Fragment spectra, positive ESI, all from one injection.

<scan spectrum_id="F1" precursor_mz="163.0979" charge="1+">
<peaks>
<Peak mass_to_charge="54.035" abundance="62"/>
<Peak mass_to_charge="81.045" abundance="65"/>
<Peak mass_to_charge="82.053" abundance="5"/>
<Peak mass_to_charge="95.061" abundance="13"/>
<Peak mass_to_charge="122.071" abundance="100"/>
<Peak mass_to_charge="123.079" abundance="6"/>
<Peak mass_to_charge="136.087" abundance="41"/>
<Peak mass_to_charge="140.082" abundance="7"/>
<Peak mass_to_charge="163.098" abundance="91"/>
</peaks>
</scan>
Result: The ion is C8H11N4+. RT = 680 s.
Assigned peaks: 163.098 C8H11N4+ precursor; 136.087 C7H10N3+ (loss of HCN); 122.071 C6H8N3+ (loss of C2H3N); 95.061 C5H7N2+ (loss of C3H4N2); 81.045 C4H5N2+ (loss of C4H6N2); 54.035 C3H4N+ (loss of C5H7N3)

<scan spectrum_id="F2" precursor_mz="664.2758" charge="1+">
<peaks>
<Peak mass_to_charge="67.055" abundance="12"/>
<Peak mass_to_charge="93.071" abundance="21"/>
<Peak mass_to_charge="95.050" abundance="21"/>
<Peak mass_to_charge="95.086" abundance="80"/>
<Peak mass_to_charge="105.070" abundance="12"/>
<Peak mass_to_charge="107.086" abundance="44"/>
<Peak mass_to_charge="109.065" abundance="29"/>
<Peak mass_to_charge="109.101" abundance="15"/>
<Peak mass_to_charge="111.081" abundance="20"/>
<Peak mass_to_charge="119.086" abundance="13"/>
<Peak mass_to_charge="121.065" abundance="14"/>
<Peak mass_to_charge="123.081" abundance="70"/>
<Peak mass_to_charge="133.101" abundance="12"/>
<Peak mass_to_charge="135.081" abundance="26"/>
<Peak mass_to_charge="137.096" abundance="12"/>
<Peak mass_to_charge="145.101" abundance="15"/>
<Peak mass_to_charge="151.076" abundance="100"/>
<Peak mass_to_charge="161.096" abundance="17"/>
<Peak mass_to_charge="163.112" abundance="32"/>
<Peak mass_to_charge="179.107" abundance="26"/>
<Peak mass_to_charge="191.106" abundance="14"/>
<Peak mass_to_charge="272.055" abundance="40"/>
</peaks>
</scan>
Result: The ion is C36H42NO11+. RT = 681 s.
Assigned peaks: 272.055 C14H10NO5+; 191.106 C12H15O2+; 179.107 C11H15O2+; 163.112 C11H15O+; 161.096 C11H13O+; 151.076 C9H11O2+; 145.101 C11H13+; 137.096 C9H13O+; 135.081 C9H11O+; 133.101 C10H13+; 123.081 C8H11O+; 121.065 C8H9O+; 119.086 C9H11+; 111.081 C7H11O+; 109.101 C8H13+; 109.065 C7H9O+; 107.086 C8H11+; 105.070 C8H9+; 95.086 C7H11+; 95.050 C6H7O+; 93.071 C7H9+; 67.055 C5H7+

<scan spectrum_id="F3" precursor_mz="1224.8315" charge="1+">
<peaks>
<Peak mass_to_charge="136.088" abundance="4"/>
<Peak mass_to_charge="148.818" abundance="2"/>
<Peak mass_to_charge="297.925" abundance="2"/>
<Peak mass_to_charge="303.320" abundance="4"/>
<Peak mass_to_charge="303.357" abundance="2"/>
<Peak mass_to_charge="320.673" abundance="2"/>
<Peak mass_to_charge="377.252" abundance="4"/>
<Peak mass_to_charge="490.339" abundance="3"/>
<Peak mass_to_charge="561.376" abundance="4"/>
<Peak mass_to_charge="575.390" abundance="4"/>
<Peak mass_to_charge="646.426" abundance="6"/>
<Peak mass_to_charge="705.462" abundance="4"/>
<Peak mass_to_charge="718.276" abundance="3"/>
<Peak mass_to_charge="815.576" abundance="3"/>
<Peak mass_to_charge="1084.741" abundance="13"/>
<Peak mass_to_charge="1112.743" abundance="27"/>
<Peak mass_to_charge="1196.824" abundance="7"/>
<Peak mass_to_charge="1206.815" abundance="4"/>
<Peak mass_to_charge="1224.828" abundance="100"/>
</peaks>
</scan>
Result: C62H111N11NaO12+; most likely C62H111N11O12 as [M+Na]+. No structure assigned. RT = 682 s.
Assigned peaks: 1224.828 C62H111N11NaO12+ precursor; 718.276 C28H41N9NaO12+; 136.088 C9H12O+•
Candidates for C62H111N11O12 [M+Na]+, with the chance of each: CC=CCC(C)C(O)C1C(=O)NC(CC)C(=O)N(C)CC(=O)N(C)C(C)C(=O)NC(C(C)C)C(=O)N(C)C(CC(C)C)C(=O)NC(CC(C)C)C(=O)NC(C)C(=O)N(C)C(CC(C)C)C(=O)N(C)C(CC(C)C)C(=O)N(C)C(C(C)C)C(=O)N1C: 4%; CC=CCC(C)C(O)C1C(=O)NC(CC)C(=O)N(C)CC(=O)N(C)C(C(C)CC)C(=O)NC(C(C)C)C(=O)N(C)C(CC(C)C)C(=O)NC(C)C(=O)NC(C)C(=O)N(C)C(CC(C)C)C(=O)N(C)C(CC(C)C)C(=O)N(C)C(C(C)C)C(=O)N1C: 4%; CC=CCC(C)C(O)C1C(=O)NC(CC)C(=O)N(C)CC(=O)N(C)C(CC(C)C)C(=O)NC(CC)C(=O)N(C)C(CC(C)C)C(=O)NC(CC)C(=O)NC(C)C(=O)N(C)C(CC(C)C)C(=O)N(C)C(CC(C)C)C(=O)N(C)C(C(C)C)C(=O)N1C: 3%; not listed: 89%

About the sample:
MS platform: Q Exactive HF
Preparation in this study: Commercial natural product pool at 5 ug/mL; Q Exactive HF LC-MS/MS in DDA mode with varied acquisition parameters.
Material: commercial natural products pool
Method: DDA, Top 10
Dose: 5 ug/mL
Study: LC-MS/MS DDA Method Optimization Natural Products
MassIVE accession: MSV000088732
